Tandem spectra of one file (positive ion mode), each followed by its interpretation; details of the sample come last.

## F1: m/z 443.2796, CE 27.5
[55.055, 17] = C4H7+; [67.055, 36] = C5H7+; [69.071, 18] = C5H9+; [79.055, 30] = C6H7+; [81.071, 42] = C6H9+; [91.055, 34] = C7H7+; [93.070, 30] = C7H9+; [95.086, 24] = C7H11+
[105.070, 34] = C8H9+; [107.050, 17] = C7H7O+; [117.070, 24] = C9H9+; [119.086, 19] = C9H11+; [129.070, 35] = C10H9+; [131.086, 33] = C10H11+; [143.086, 32] = C11H11+; [145.101, 16] = C11H13+
[155.085, 23] = C12H11+; [157.101, 19] = C12H13+; [165.091, 29] = C10H13O2+; [351.232, 32]; [369.243, 29] = C24H33O3+ (loss of C3H6O2); [443.280, 100] = precursor
Annotation: Ion formula C27H39O5+; adduct and structure open.

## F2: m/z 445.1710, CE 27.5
[69.034, 5] = C4H5O+; [70.066, 3]; [72.082, 7]; [81.034, 4] = C5H5O+; [85.029, 11] = C4H5O2+; [86.097, 9]; [87.008, 4] = C3H3O3+; [91.055, 4]
[93.070, 5] = C7H9+; [97.029, 4]; [105.070, 6] = C8H9+; [107.050, 5] = C7H7O+; [107.086, 17] = C8H11+; [109.029, 7] = C6H5O2+; [127.039, 7] = C6H7O3+; [133.101, 18] = C10H13+
[135.117, 19] = C10H15+; [161.096, 12] = C11H13O+; [179.107, 35] = C11H15O2+; [197.117, 100] = C11H17O3+
Annotation: C20H29O11+; most likely C20H28O11 as [M+H]+. No structure assigned.
Ranked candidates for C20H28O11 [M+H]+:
- CC1(C)CC(OC2OC(COC(=O)CC(=O)O)C(O)C(O)C2O)CC2(C)OC(=O)C=C12 (in silico) 11%
- other 89%

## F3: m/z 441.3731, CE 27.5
[55.055, 20] = C4H7+; [67.055, 33] = C5H7+; [69.071, 26] = C5H9+; [79.055, 16] = C6H7+; [81.071, 49] = C6H9+; [93.070, 36] = C7H9+; [95.086, 100] = C7H11+; [97.102, 16] = C7H13+
[105.070, 22] = C8H9+; [107.086, 47] = C8H11+; [109.102, 62] = C8H13+; [119.086, 27] = C9H11+; [121.101, 38] = C9H13+; [123.117, 21] = C9H15+; [133.101, 21] = C10H13+; [135.117, 35] = C10H15+
[147.117, 20] = C11H15+; [149.132, 28] = C11H17+; [191.180, 73] = C14H23+; [203.180, 17] = C15H23+; [237.185, 13] = C15H25O2+; [441.377, 39] = precursor
Annotation: Ion formula C30H49O2+; adduct and structure open. Class: Prenol lipids.

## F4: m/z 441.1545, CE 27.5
[69.034, 12] = C4H5O+; [81.034, 10] = C5H5O+; [81.071, 10] = C6H9+; [85.029, 7] = C4H5O2+; [91.055, 14] = C7H7+; [95.086, 8] = C7H11+; [97.029, 8] = C5H5O2+; [103.055, 21] = C8H7+
[105.034, 8] = C7H5O+; [107.050, 98] = C7H7O+; [109.029, 8] = C6H5O2+; [115.055, 28] = C9H7+; [127.039, 10] = C6H7O3+; [131.049, 64] = C9H7O+; [165.091, 6] = C10H13O2+; [166.078, 8]
[181.101, 15] = C14H13+; [194.073, 8]; [209.096, 100] = C15H13O+; [215.087, 6] = C17H11+; [233.096, 7] = C17H13O+; [237.091, 7]
Annotation: Best ion formula, uncertain: C24H25O8+.

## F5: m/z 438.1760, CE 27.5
[69.034, 4] = C4H5O+; [70.066, 8]; [85.029, 5] = C4H5O2+; [86.097, 11]; [107.050, 11] = C7H7O+; [181.065, 18] = C13H9O+; [209.060, 45] = C14H9O2+; [226.063, 11] = C14H10O3+•
[241.086, 100] = C15H13O3+; [287.102, 5]; [332.133, 3]; [403.139, 12]
Annotation: C21H28NO9+; most likely C21H24O9 as [M+NH4]+. No structure assigned.

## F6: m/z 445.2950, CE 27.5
[55.055, 22] = C4H7+; [67.055, 29] = C5H7+; [69.071, 33] = C5H9+; [79.055, 19] = C6H7+; [81.071, 54] = C6H9+; [83.050, 23] = C5H7O+; [93.070, 34] = C7H9+; [95.086, 29] = C7H11+
[105.070, 27] = C8H9+; [107.050, 43] = C7H7O+; [107.086, 33] = C8H11+; [109.102, 40] = C8H13+; [119.086, 21] = C9H11+; [121.101, 27] = C9H13+; [139.039, 42] = C7H7O3+; [149.096, 20] = C10H13O+
[191.070, 100] = C11H11O3+; [261.148, 20]; [289.144, 40] = C17H21O4+; [303.160, 22] = C18H23O4+; [427.285, 42] = C27H39O4+ (loss of H2O); [445.295, 41] = precursor
Annotation: Ion formula C27H41O5+; adduct and structure open.

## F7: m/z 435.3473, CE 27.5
[55.055, 62] = C4H7+; [57.071, 63] = C4H9+; [67.055, 41] = C5H7+; [69.071, 92] = C5H9+; [71.086, 37] = C5H11+; [81.071, 96] = C6H9+; [83.086, 55] = C6H11+; [93.071, 37] = C7H9+
[95.086, 100] = C7H11+; [97.102, 43] = C7H13+; [99.045, 30] = C5H7O2+; [105.070, 29] = C8H9+; [107.086, 31] = C8H11+; [109.102, 60] = C8H13+; [111.045, 24] = C6H7O2+; [119.086, 25] = C9H11+
[121.101, 25] = C9H13+; [123.117, 31] = C9H15+; [125.060, 36] = C7H9O2+; [127.039, 47] = C6H7O3+; [137.060, 37] = C8H9O2+; [417.336, 26]
Annotation: Ion formula C27H47O4+; adduct and structure open.

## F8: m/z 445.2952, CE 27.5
[67.055, 23] = C5H7+; [69.071, 17] = C5H9+; [81.071, 38] = C6H9+; [83.050, 16] = C5H7O+; [93.070, 27] = C7H9+; [95.086, 27] = C7H11+; [105.070, 23] = C8H9+; [107.050, 44] = C7H7O+
[107.086, 23] = C8H11+; [109.029, 16] = C6H5O2+; [109.102, 32] = C8H13+; [119.086, 18] = C9H11+; [121.101, 21] = C9H13+; [139.039, 31] = C7H7O3+; [145.101, 15] = C11H13+; [149.096, 17] = C10H13O+
[165.091, 22] = C10H13O2+; [191.070, 100] = C11H11O3+; [261.149, 22] = C16H21O3+; [289.144, 45] = C17H21O4+; [427.284, 27] = C27H39O4+ (loss of H2O); [445.296, 32] = precursor
Annotation: Ion formula C27H41O5+; adduct and structure open.

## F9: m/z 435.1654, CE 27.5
[65.039, 11] = C5H5+; [79.055, 12] = C6H7+; [85.029, 15] = C4H5O2+; [91.055, 26] = C7H7+; [93.034, 18] = C6H5O+; [93.071, 9] = C7H9+; [95.050, 12] = C6H7O+; [106.042, 42] = C7H6O+•
[107.050, 34] = C7H7O+; [121.065, 35] = C8H9O+; [125.060, 14] = C7H9O2+; [147.044, 9] = C9H7O2+; [149.060, 52] = C9H9O2+; [153.091, 11] = C9H13O2+; [167.071, 47] = C9H11O3+; [172.052, 9]
[177.055, 31] = C10H9O3+; [181.050, 100] = C9H9O4+; [181.085, 26]; [209.081, 86] = C11H13O4+; [233.081, 51] = C13H13O4+; [417.155, 23] = C22H25O8+ (loss of H2O)
Annotation: Best formula C22H26O9 as [M+H]+; not identified further.

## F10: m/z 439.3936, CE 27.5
[55.055, 13] = C4H7+; [67.055, 23] = C5H7+; [69.071, 19] = C5H9+; [81.071, 45] = C6H9+; [83.086, 13] = C6H11+; [93.070, 24] = C7H9+; [95.086, 100] = C7H11+; [105.070, 16] = C8H9+
[107.086, 35] = C8H11+; [109.102, 44] = C8H13+; [119.086, 21] = C9H11+; [121.101, 43] = C9H13+; [123.117, 28] = C9H15+; [133.102, 15] = C10H13+; [135.117, 21] = C10H15+; [137.133, 11] = C10H17+
[147.117, 14] = C11H15+; [149.132, 14] = C11H17+; [161.132, 12] = C12H17+; [191.179, 42] = C14H23+; [203.179, 12] = C15H23+; [439.394, 42] = precursor
Annotation: Best ion formula, uncertain: C31H51O+.

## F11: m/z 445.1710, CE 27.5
[69.034, 5] = C4H5O+; [70.066, 3]; [72.082, 7]; [81.034, 4] = C5H5O+; [85.029, 11] = C4H5O2+; [86.097, 9]; [87.008, 4] = C3H3O3+; [91.055, 4]
[93.070, 5] = C7H9+; [97.029, 4]; [105.070, 6] = C8H9+; [107.050, 5] = C7H7O+; [107.086, 17] = C8H11+; [109.029, 7] = C6H5O2+; [127.039, 7] = C6H7O3+; [133.101, 18] = C10H13+
[135.117, 19] = C10H15+; [161.096, 12] = C11H13O+; [179.107, 35] = C11H15O2+; [197.117, 100] = C11H17O3+
Annotation: C20H29O11+; most likely C20H28O11 as [M+H]+. No structure assigned.
Ranked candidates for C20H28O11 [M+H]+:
- CC1(C)CC(OC2OC(COC(=O)CC(=O)O)C(O)C(O)C2O)CC2(C)OC(=O)C=C12 (in silico) 11%
- other 89%

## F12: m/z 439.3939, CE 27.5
[67.055, 24] = C5H7+; [69.071, 24] = C5H9+; [81.071, 46] = C6H9+; [93.071, 40] = C7H9+; [95.086, 100] = C7H11+; [105.070, 26] = C8H9+; [107.086, 63] = C8H11+; [109.102, 55] = C8H13+
[113.096, 44] = C7H13O+; [119.086, 33] = C9H11+; [121.102, 50] = C9H13+; [123.117, 29] = C9H15+; [133.101, 26] = C10H13+; [135.117, 37] = C10H15+; [141.128, 22] = C9H17O+; [147.117, 26] = C11H15+
[149.133, 32] = C11H17+; [161.133, 23] = C12H17+; [163.148, 28] = C12H19+; [191.180, 92] = C14H23+; [217.196, 25] = C16H25+; [439.395, 47] = precursor
Annotation: Best ion formula, uncertain: C31H51O+.

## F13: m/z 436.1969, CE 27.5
[67.055, 5] = C5H7+; [69.071, 4]; [79.055, 4]; [81.071, 5] = C6H9+; [91.055, 3]; [93.070, 3]; [95.086, 7] = C7H11+; [97.065, 3]
[105.070, 5] = C8H9+; [107.050, 100] = C7H7O+; [123.044, 21] = C7H7O2+; [177.055, 6] = C10H9O3+
Annotation: C22H30NO8+; most likely C22H26O8 as [M+NH4]+. No structure assigned.
Ranked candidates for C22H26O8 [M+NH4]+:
- syringaresinol, COc1cc(C2OCC3C(c4cc(OC)c(O)c(OC)c4)OCC23)cc(OC)c1O 14%
- other 86%

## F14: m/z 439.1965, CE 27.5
[69.034, 18] = C4H5O+; [69.071, 14] = C5H9+; [81.034, 17] = C5H5O+; [81.071, 21] = C6H9+; [85.029, 14] = C4H5O2+; [95.086, 14] = C7H11+; [97.029, 14] = C5H5O2+; [99.081, 13] = C6H11O+
[105.070, 15] = C8H9+; [107.086, 19] = C8H11+; [109.029, 18] = C6H5O2+; [119.086, 25] = C9H11+; [121.065, 13] = C8H9O+; [121.101, 25] = C9H13+; [127.039, 15] = C6H7O3+; [133.101, 18] = C10H13+
[135.080, 16] = C9H11O+; [147.117, 13] = C11H15+; [173.133, 25] = C13H17+; [175.148, 18] = C13H19+; [191.143, 100] = C13H19O+; [439.196, 12] = precursor
Annotation: Ion formula C22H31O9+; adduct and structure open.

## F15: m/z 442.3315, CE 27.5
[67.055, 3]; [69.071, 3]; [71.086, 4] = C5H11+; [72.045, 11] = C3H6NO+; [79.055, 4]; [81.071, 6] = C6H9+; [93.071, 5] = C7H9+; [95.086, 5] = C7H11+
[99.081, 3]; [105.070, 4]; [107.050, 50] = C7H7O+; [107.086, 3]; [165.128, 4]; [238.217, 8] = C15H28NO+; [291.231, 6]; [336.290, 100] = C21H38NO2+
Annotation: C28H44NO3+ fits the precursor and fragments; [M+H]+ of C28H43NO3. Structure not assigned.

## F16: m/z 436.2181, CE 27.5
[69.034, 5] = C4H5O+; [69.071, 5] = C5H9+; [70.066, 7]; [71.050, 11] = C4H7O+; [79.055, 5] = C6H7+; [81.071, 23] = C6H9+; [85.029, 9] = C4H5O2+; [93.070, 15] = C7H9+
[95.086, 6] = C7H11+; [107.050, 34] = C7H7O+; [107.086, 9] = C8H11+; [109.102, 5] = C8H13+; [127.039, 5] = C6H7O3+; [135.117, 25] = C10H15+; [153.128, 100] = C10H17O+; [167.071, 6] = C9H11O3+
[181.050, 7] = C9H9O4+; [182.054, 8]; [234.084, 8]; [274.109, 5]; [331.128, 26]; [418.157, 6]
Annotation: C19H34NO10+; most likely C19H30O10 as [M+NH4]+. No structure assigned.

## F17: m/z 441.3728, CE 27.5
[55.055, 17] = C4H7+; [67.055, 37] = C5H7+; [69.071, 28] = C5H9+; [79.055, 20] = C6H7+; [81.071, 57] = C6H9+; [93.070, 40] = C7H9+; [95.086, 100] = C7H11+; [105.070, 26] = C8H9+
[107.086, 65] = C8H11+; [109.102, 71] = C8H13+; [119.086, 31] = C9H11+; [121.102, 48] = C9H13+; [123.117, 18] = C9H15+; [133.101, 28] = C10H13+; [135.117, 26] = C10H15+; [147.117, 25] = C11H15+
[149.132, 27] = C11H17+; [159.117, 24] = C12H15+; [163.148, 20] = C12H19+; [191.180, 82] = C14H23+; [203.179, 19] = C15H23+; [441.377, 29] = precursor
Annotation: Ion formula C30H49O2+; adduct and structure open. Class: Prenol lipids.
Ranked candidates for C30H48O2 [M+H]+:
- allobetulone, CC1(C)CCC23CCC4(C)C(CCC5C6(C)CCC(=O)C(C)(C)C6CCC54C)C2C1OC3 8%
- Betulinaldehyde, C=C(C)C1CCC2(C=O)CCC3(C)C(CCC4C5(C)CCC(O)C(C)(C)C5CCC43C)C12 4%
- CC1(C)CCC23CCC4(C)C(CCC5C6(C)C(=O)CCC(C)(C)C6CCC54C)C2C1OC3 4%
- C=C(C=O)C1CCC2(C)CCC3(C)C(CCC4C5(C)CCC(O)C(C)(C)C5CCC43C)C12 3%
- other 81%

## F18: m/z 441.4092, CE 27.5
[55.055, 28] = C4H7+; [67.055, 42] = C5H7+; [69.071, 40] = C5H9+; [79.055, 20] = C6H7+; [81.070, 63] = C6H9+; [83.086, 17] = C6H11+; [91.055, 14] = C7H7+; [93.070, 50] = C7H9+
[95.086, 100] = C7H11+; [105.071, 14] = C8H9+; [107.086, 61] = C8H11+; [109.102, 88] = C8H13+; [119.086, 20] = C9H11+; [121.102, 53] = C9H13+; [123.117, 60] = C9H15+; [133.101, 14] = C10H13+
[135.117, 44] = C10H15+; [149.132, 38] = C11H17+; [163.148, 26] = C12H19+; [177.164, 14] = C13H21+; [191.180, 44] = C14H23+; [441.408, 23] = precursor
Annotation: C31H53O+; most likely C31H52O as [M+H]+. No structure assigned. Class: Prenol lipids.
Ranked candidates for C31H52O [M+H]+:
- 24-methylenecycloartanol, C=C(CCC(C)C1CCC2(C)C3CCC4C(C)(C)C(O)CCC45CC35CCC12C)C(C)C 10%
- Eburicol, C=C(CCC(C)C1CCC2(C)C3=C(CCC12C)C1(C)CCC(O)C(C)(C)C1CC3)C(C)C 6%
- other 84%

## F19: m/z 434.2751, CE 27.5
[71.050, 36] = C4H7O+; [79.055, 41] = C6H7+; [81.071, 58] = C6H9+; [85.029, 61] = C4H5O2+; [91.055, 35] = C7H7+; [93.070, 38] = C7H9+; [95.086, 51] = C7H11+; [105.070, 66] = C8H9+
[107.050, 47] = C7H7O+; [107.086, 60] = C8H11+; [109.102, 31] = C8H13+; [119.086, 28] = C9H11+; [121.102, 48] = C9H13+; [133.101, 88] = C10H13+; [143.107, 56] = C8H15O2+; [149.132, 34] = C11H17+
[167.143, 98] = C11H19O+; [219.174, 100] = C15H23O+; [254.100, 43]; [272.109, 33]; [287.055, 37]; [288.059, 91]
Annotation: Ion formula C21H40NO8+; adduct and structure open.

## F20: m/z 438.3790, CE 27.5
[55.055, 5] = C4H7+; [57.071, 73] = C4H9+; [67.055, 5] = C5H7+; [69.071, 10] = C5H9+; [71.086, 61] = C5H11+; [81.071, 5] = C6H9+; [83.086, 6] = C6H11+; [85.102, 38] = C6H13+
[89.060, 100]; [95.086, 4] = C7H11+; [97.101, 4] = C7H13+; [99.117, 5] = C7H15+; [107.086, 5] = C8H11+; [109.101, 4]; [113.133, 5] = C8H17+; [127.148, 5] = C9H19+
[133.086, 67]; [151.097, 7] = C6H15O4+; [177.112, 11]; [239.149, 50] = C10H23O6+; [421.352, 31] = C23H49O6+ (loss of NH3); [438.383, 5] = precursor
Annotation: C23H52NO6+; most likely C23H48O6 as [M+NH4]+. No structure assigned. Class: Organooxygen compounds.
Ranked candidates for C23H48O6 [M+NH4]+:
- 2-[2-[2-[2-(2-tridecoxyethoxy)ethoxy]ethoxy]ethoxy]ethanol, CCCCCCCCCCCCCOCCOCCOCCOCCOCCO 30%
- other 70%

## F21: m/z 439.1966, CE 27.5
[69.034, 11] = C4H5O+; [69.071, 9] = C5H9+; [79.055, 8] = C6H7+; [81.071, 12] = C6H9+; [85.029, 8] = C4H5O2+; [91.055, 10] = C7H7+; [105.070, 12] = C8H9+; [107.049, 14] = C7H7O+
[107.086, 18] = C8H11+; [109.102, 9] = C8H13+; [121.101, 15] = C9H13+; [122.073, 8]; [127.039, 8] = C6H7O3+; [133.101, 100] = C10H13+; [135.081, 7] = C9H11O+; [137.096, 59] = C9H13O+
[149.096, 8] = C10H13O+; [149.133, 8] = C11H17+; [173.133, 7] = C13H17+; [191.143, 42] = C13H19O+; [315.050, 16]; [329.066, 18]
Annotation: Ion formula C22H31O9+; adduct and structure open.

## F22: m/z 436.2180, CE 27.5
[69.034, 11] = C4H5O+; [70.066, 13]; [79.055, 16] = C6H7+; [81.034, 11] = C5H5O+; [81.071, 14] = C6H9+; [85.029, 29] = C4H5O2+; [86.097, 9]; [87.008, 9] = C3H3O3+
[91.055, 27] = C7H7+; [93.070, 73] = C7H9+; [95.086, 26] = C7H11+; [97.029, 17] = C5H5O2+; [99.045, 9] = C5H7O2+; [105.019, 19] = C3H5O4+; [105.070, 11] = C8H9+; [107.050, 13] = C7H7O+
[107.086, 100] = C8H11+; [127.039, 24] = C6H7O3+; [135.117, 53] = C10H15+; [145.049, 16] = C6H9O4+; [198.113, 14] = C10H16NO3+; [216.124, 29] = C10H18NO4+
Annotation: Ion formula C19H34NO10+; adduct and structure open.

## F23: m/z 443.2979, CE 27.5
[60.057, 6]; [69.071, 8] = C5H9+; [70.066, 22] = C4H8N+; [86.097, 100] = C5H12N+; [115.087, 4] = C5H11N2O+; [116.071, 8] = C5H10NO2+; [128.107, 17] = C7H14NO+; [130.098, 4]
[156.113, 7] = C7H14N3O+; [158.092, 7] = C6H12N3O2+; [175.119, 16] = C6H15N4O2+; [271.177, 9] = C12H23N4O3+; [443.298, 88] = precursor
Annotation: C20H39N6O5+; most likely C20H38N6O5 as [M+H]+. No structure assigned.
Ranked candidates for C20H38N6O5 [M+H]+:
- Leupeptin acid, CC(=O)NC(CC(C)C)C(=O)NC(CC(C)C)C(=O)NC(CCCN=C(N)N)C(=O)O 30%
- other 70%

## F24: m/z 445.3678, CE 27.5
[55.055, 11] = C4H7+; [57.071, 6] = C4H9+; [67.055, 7] = C5H7+; [69.071, 20] = C5H9+; [71.086, 4] = C5H11+; [81.071, 10] = C6H9+; [83.086, 11] = C6H11+; [91.055, 4] = C7H7+
[93.071, 4] = C7H9+; [95.086, 8] = C7H11+; [97.102, 6] = C7H13+; [107.086, 5] = C8H11+; [109.102, 8] = C8H13+; [119.085, 5] = C9H11+; [137.096, 12] = C9H13O+; [149.096, 8] = C10H13O+
[163.111, 6]; [165.091, 100] = C10H13O2+; [177.091, 5]; [203.107, 8]; [205.123, 8]; [427.357, 8]
Annotation: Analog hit: alpha-TOCHOPHERYL ACETATE | CC(=O)Oc1c(C)c(C)c2c(c1C)CCC(C)(CCCC(C)CCCC(C)CCCC(C)C)O2 | [M+H]+ | delta -28.0313 | -C2H4. Likely C29H48O3, observed as [M+H]+. Most simply C2H4 fewer (chain two carbons shorter), position undetermined. The scaffold is a hypothesis.

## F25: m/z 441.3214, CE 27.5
[55.055, 11] = C4H7+; [67.055, 15] = C5H7+; [69.071, 21] = C5H9+; [71.086, 10] = C5H11+; [79.055, 11] = C6H7+; [81.071, 29] = C6H9+; [91.055, 10] = C7H7+; [93.070, 16] = C7H9+
[95.086, 27] = C7H11+; [105.070, 12] = C8H9+; [107.086, 17] = C8H11+; [109.101, 12] = C8H13+; [119.086, 13] = C9H11+; [121.101, 11] = C9H13+; [123.081, 35] = C8H11O+; [133.101, 11] = C10H13+
[179.143, 46] = C12H19O+; [251.202, 10] = C16H27O2+; [303.268, 13]; [331.264, 50] = C22H35O2+; [349.274, 54]; [423.311, 100] = C25H43O5+ (loss of H2O)
Annotation: C25H45O6+; most likely C25H44O6 as [M+H]+. No structure assigned.
Ranked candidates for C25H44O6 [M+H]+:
- 2,3-dihydroxypropyl (Z)-9,10-diacetyloctadec-9-enoate, CCCCCCCCC(C(C)=O)=C(CCCCCCCC(=O)OCC(O)CO)C(C)=O 11%
- other 89%

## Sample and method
Source given for the study: Bletilla striata
MS platform: Q Exactive
Title: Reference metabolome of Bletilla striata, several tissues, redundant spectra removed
